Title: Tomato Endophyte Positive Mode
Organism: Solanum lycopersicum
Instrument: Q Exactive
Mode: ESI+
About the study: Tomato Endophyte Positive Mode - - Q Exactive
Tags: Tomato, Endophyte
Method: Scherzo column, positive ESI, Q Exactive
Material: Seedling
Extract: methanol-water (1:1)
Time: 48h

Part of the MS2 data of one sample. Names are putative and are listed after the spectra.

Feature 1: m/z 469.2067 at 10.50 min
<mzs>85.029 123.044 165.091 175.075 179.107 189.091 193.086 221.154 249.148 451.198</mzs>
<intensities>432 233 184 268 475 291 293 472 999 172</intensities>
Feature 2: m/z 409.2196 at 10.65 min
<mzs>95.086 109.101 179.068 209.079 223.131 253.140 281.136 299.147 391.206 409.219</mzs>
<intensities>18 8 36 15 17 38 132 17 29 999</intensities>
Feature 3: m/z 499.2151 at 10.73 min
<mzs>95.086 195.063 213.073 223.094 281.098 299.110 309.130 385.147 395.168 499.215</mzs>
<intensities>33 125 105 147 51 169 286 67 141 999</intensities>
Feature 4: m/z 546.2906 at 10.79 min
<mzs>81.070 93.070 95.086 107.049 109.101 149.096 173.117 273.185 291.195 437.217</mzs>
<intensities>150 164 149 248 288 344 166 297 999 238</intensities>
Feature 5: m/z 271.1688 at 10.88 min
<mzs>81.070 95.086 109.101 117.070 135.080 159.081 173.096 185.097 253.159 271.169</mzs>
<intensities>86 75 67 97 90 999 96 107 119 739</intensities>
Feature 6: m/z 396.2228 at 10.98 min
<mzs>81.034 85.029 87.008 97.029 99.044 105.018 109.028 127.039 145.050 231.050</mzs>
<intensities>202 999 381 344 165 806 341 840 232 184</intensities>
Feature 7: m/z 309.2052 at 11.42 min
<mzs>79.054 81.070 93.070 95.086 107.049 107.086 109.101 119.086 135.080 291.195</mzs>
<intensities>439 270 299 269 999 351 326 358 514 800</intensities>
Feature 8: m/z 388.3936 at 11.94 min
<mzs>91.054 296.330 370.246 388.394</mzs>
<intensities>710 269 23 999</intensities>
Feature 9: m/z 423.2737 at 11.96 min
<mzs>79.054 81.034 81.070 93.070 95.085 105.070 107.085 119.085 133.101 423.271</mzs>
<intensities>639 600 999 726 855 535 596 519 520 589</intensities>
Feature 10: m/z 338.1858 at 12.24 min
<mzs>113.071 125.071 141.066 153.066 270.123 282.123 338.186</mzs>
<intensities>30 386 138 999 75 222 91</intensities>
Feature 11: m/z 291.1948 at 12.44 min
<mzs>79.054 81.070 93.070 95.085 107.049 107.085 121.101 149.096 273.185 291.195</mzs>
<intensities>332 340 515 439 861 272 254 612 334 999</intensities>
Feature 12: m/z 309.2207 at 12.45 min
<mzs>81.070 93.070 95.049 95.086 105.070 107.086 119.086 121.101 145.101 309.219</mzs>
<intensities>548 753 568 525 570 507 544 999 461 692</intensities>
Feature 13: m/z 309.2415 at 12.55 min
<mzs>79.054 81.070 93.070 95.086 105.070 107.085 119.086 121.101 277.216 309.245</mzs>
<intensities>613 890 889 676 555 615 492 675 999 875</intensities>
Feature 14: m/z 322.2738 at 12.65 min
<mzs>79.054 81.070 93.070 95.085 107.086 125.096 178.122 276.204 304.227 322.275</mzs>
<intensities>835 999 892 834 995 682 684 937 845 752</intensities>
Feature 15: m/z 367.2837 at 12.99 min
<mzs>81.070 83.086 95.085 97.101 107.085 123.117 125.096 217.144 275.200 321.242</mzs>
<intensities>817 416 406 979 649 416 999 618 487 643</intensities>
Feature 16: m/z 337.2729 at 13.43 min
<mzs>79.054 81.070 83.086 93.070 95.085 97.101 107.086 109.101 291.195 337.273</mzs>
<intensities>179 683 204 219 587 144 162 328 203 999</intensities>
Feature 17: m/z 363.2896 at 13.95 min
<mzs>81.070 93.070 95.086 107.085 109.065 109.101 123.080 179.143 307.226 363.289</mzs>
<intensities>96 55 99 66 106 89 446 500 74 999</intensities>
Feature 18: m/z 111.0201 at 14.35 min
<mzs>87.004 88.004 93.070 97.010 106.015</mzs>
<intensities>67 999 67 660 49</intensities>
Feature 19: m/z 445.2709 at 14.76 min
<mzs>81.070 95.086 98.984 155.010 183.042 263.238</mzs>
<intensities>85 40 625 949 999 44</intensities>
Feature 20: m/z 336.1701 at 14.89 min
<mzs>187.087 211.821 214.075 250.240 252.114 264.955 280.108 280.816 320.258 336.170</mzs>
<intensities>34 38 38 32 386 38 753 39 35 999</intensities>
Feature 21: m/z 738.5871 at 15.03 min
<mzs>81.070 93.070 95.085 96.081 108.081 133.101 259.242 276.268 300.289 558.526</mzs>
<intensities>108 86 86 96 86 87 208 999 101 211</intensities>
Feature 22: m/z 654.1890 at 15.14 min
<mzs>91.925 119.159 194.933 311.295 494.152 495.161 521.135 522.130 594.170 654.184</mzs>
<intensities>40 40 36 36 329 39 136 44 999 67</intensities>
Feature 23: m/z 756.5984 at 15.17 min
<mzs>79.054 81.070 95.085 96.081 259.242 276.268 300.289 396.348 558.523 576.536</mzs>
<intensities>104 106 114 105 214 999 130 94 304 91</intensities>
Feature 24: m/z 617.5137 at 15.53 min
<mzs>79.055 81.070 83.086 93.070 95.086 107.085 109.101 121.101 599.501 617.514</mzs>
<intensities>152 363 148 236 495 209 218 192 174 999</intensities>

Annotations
1 (469.2067): Composition C23H33O10+; not identified further.
Annotated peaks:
85.029 C4H5O2+
123.044 C7H7O2+
165.091 C10H13O2+
175.075 C11H11O2+
179.107 C11H15O2+
189.091 C12H13O2+
193.086 C11H13O3+
221.154 C14H21O2+
249.148 C15H21O3+
451.198 C23H31O9+ (H2O lost)
2 (409.2196): C20H34NaO7+; most likely C20H34O7 as [M+Na]+. No structure assigned.
Annotated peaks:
95.086 C7H11+
109.101 C8H13+
179.068 C8H12NaO3+
209.079 C9H14NaO4+
223.131 C11H20NaO3+ (C9H14O4 lost)
253.140 C12H22NaO4+ (C8H12O3 lost)
281.136 C13H22NaO5+ (C7H12O2 lost)
299.147 C13H24NaO6+ (C7H10O lost)
409.219 precursor
3 (499.2151): C22H36NaO11+; most likely C22H36O11 as [M+Na]+. No structure assigned. Likely class: Carboxylic acids and derivatives. (p = 0.94).
Possible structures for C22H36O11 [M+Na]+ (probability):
CCOC(=O)CC(C)OC(=O)CC(C)OC(=O)CC(C)OC(=O)CC(C)OC(=O)CC(C)O (in silico) 0.20
something else 0.80
Annotated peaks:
95.086 C7H11+
195.063 C8H12NaO4+
213.073 C8H14NaO5+
223.094 C10H16NaO4+
299.110 C12H20NaO7+
309.130 C14H22NaO6+ (C8H14O5 lost)
385.147 C16H26NaO9+ (C6H10O2 lost)
395.168 C18H28NaO8+ (C4H8O3 lost)
499.215 precursor
4 (546.2906): C26H44NO11+; most likely C26H40O11 as [M+NH4]+. No structure assigned. (p = 0.97).
Annotated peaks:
81.070 C6H9+
93.070 C7H9+
95.086 C7H11+
107.049 C7H7O+
109.101 C8H13+
149.096 C10H13O+
173.117 C9H17O3+
273.185 C18H25O2+
291.195 C18H27O3+
437.217 C23H33O8+ (C3H11NO3 lost)
5 (271.1688): Composition C18H23O2+; not identified further.
Annotated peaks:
81.070 C6H9+ (C12H14O2 lost)
95.086 C7H11+ (C11H12O2 lost)
109.101 C8H13+ (C10H10O2 lost)
117.070 C9H9+ (C9H14O2 lost)
135.080 C9H11O+ (C9H12O lost)
159.081 C11H11O+ (C7H12O lost)
173.096 C12H13O+ (C6H10O lost)
185.097 C13H13O+ (C5H10O lost)
253.159 C18H21O+ (H2O lost)
271.169 precursor
6 (396.2228): C17H34NO9+; most likely C17H30O9 as [M+NH4]+. No structure assigned. Likely class: Fatty Acyls.
Possible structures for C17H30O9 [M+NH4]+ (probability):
CCCCCCCCOC1OC(COC(=O)CC(=O)O)C(O)C(O)C1O (in silico) 0.17
something else 0.83
Annotated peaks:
81.034 C5H5O+
85.029 C4H5O2+
87.008 C3H3O3+
97.029 C5H5O2+
99.044 C5H7O2+
105.018 C3H5O4+
109.028 C6H5O2+
127.039 C6H7O3+
145.050 C6H9O4+
7 (309.2052): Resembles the [M+H-2H2O]+ spectrum of FA 18:2;O3 (m/z 293.2111); the precursor differs by +O. Ion formula C18H29O4+. The link is tentative.
Annotated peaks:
79.054 C6H7+
81.070 C6H9+
93.070 C7H9+
95.086 C7H11+
107.049 C7H7O+
107.086 C8H11+
109.101 C8H13+
119.086 C9H11+ (C9H18O4 lost)
135.080 C9H11O+ (C9H18O3 lost)
291.195 C18H27O3+ (H2O lost)
8 (388.3936): Composition C27H50N+; not identified further.
Annotated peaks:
91.054 C7H7+
296.330 C20H42N+ (C7H8 lost)
388.394 precursor
9 (423.2737): No annotation.
10 (338.1858): C20H24N3O2+; most likely C20H23N3O2 as [M+H]+. No structure assigned.
Possible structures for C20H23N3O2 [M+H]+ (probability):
Astepyrazinol A, COc1nc(C)c(=O)[nH]c1Cc1c[nH]c2c(CC=C(C)C)cccc12 0.50
something else 0.50
Annotated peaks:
125.071 C6H9N2O+
141.066 C6H9N2O2+ (C14H15N lost)
153.066 C7H9N2O2+ (C13H15N lost)
270.123 C15H16N3O2+ (C5H8 lost)
282.123 C16H16N3O2+ (C4H8 lost)
338.186 precursor
11 (291.1948): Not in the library, but it fragments like FA 18:4 offset by +13.9793 = +O -H2. Likely C18H26O3, observed as [M+H]+. Probably CH2 oxidized to a carbonyl; the site is not known. The link is tentative.
Annotated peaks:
79.054 C6H7+
81.070 C6H9+
93.070 C7H9+ (C11H18O3 lost)
95.085 C7H11+ (C11H16O3 lost)
107.049 C7H7O+ (C11H20O2 lost)
107.085 C8H11+ (C10H16O3 lost)
121.101 C9H13+ (C9H14O3 lost)
149.096 C10H13O+ (C8H14O2 lost)
273.185 C18H25O2+ (H2O lost)
291.195 precursor
12 (309.2207): Composition C22H29O+; not identified further. (p = 0.97).
Possible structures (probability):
CC(C=CC=C(C)C=CC1C(C)=CC(O)CC1(C)C)=CC=CC=O as [M+H-H2O]+ 0.19
CC(C=CC=C(C)C=CC=CC1=C(C)C=CCC1(C)C)=CC=O as [M+H]+ 0.11
2,6,11,15-tetramethyloctadeca-2,4,6,8,10,12,14,16-octaenal, CC=CC(C)=CC=CC(C)=CC=CC=C(C)C=CC=C(C)C=O as [M+H]+ 0.04
something else 0.66
Annotated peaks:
81.070 C6H9+
93.070 C7H9+
95.049 C6H7O+
95.086 C7H11+
105.070 C8H9+
107.086 C8H11+
119.086 C9H11+ (C13H18O lost)
121.101 C9H13+ (C13H16O lost)
145.101 C11H13+ (C11H16O lost)
309.219 precursor
13 (309.2415): Unknown.
14 (322.2738): Composition C20H36NO2+; not identified further. (p = 0.99).
Annotated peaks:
79.054 C6H7+
81.070 C6H9+
93.070 C7H9+
95.085 C7H11+
107.086 C8H11+
125.096 C8H13O+ (C12H23NO lost)
178.122 C11H16NO+ (C9H20O lost)
322.275 precursor
15 (367.2837): C22H39O4+; most likely C22H38O4 as [M+H]+. No structure assigned.
Annotated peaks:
81.070 C6H9+
83.086 C6H11+
95.085 C7H11+
97.101 C7H13+
107.085 C8H11+
123.117 C9H15+
125.096 C8H13O+
217.144 C11H21O4+ (C11H18 lost)
321.242 C20H33O3+ (C2H6O lost)
16 (337.2729): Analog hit: FA 20:2 | [M+H]+ | delta +27.9949 | +CO. That gives C21H36O3 ([M+H]+). Treat the relationship as a lead only.
Annotated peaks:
79.054 C6H7+
81.070 C6H9+
83.086 C6H11+
93.070 C7H9+
95.085 C7H11+
97.101 C7H13+
107.086 C8H11+
109.101 C8H13+
337.273 precursor
17 (363.2896): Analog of FA 18:3 ethyl ester; mass difference +56.0262, +C3H4O. Likely C23H38O3, observed as [M+H]+. The link is tentative.
Annotated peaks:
81.070 C6H9+
93.070 C7H9+
95.086 C7H11+
107.085 C8H11+
109.101 C8H13+
123.080 C8H11O+
179.143 C12H19O+ (C11H20O2 lost)
363.289 precursor
18 (111.0201): No confident match or formula.
19 (445.2709): Composition C23H42O6P+; not identified further. Another ion of the same compound would help confirm this. (p = 0.92).
Annotated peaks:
81.070 C6H9+
95.086 C7H11+
98.984 H4O4P+
155.010 C3H8O5P+
183.042 C5H12O5P+
263.238 C18H31O+ (C5H11O5P lost)
20 (336.1701): Composition C20H22N3O2+; not identified further.
Possible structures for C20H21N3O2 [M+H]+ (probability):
3-butoxy-1-methyl-5-(4-phenylpyrimidin-2-yl)pyridin-2-one, CCCCOc1cc(-c2nccc(-c3ccccc3)n2)cn(C)c1=O 0.15
something else 0.85
Annotated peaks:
187.087 C11H11N2O+ (C9H11NO lost)
252.114 C15H14N3O+ (C5H8O lost)
280.108 C16H14N3O2+ (C4H8 lost)
336.170 precursor
21 (738.5871): C43H80NO8+; most likely C43H79NO8 as [M+H]+. No structure assigned.
Annotated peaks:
81.070 C6H9+
93.070 C7H9+
95.085 C7H11+
96.081 C6H10N+
108.081 C7H10N+
133.101 C10H13+
259.242 C19H31+
276.268 C19H34N+
300.289 C18H38NO2+
558.526 C37H68NO2+ (C6H12O6 lost)
22 (654.1890): No confident match or formula.
23 (756.5984): C43H82NO9+; most likely C43H81NO9 as [M+H]+. No structure assigned.
Annotated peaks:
79.054 C6H7+
81.070 C6H9+
95.085 C7H11+
96.081 C6H10N+
259.242 C19H31+
276.268 C19H34N+
300.289 C18H38NO2+
396.348 C24H46NO3+
558.523 C37H68NO2+ (C6H14O7 lost)
576.536 C37H70NO3+ (C6H12O6 lost)
24 (617.5137): Ion formula probably C39H69O5+. (p = 0.70).
Annotated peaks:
79.055 C6H7+
81.070 C6H9+
83.086 C6H11+
93.070 C7H9+
95.086 C7H11+
107.085 C8H11+
109.101 C8H13+
121.101 C9H13+
599.501 C39H67O4+ (H2O lost)
617.514 precursor
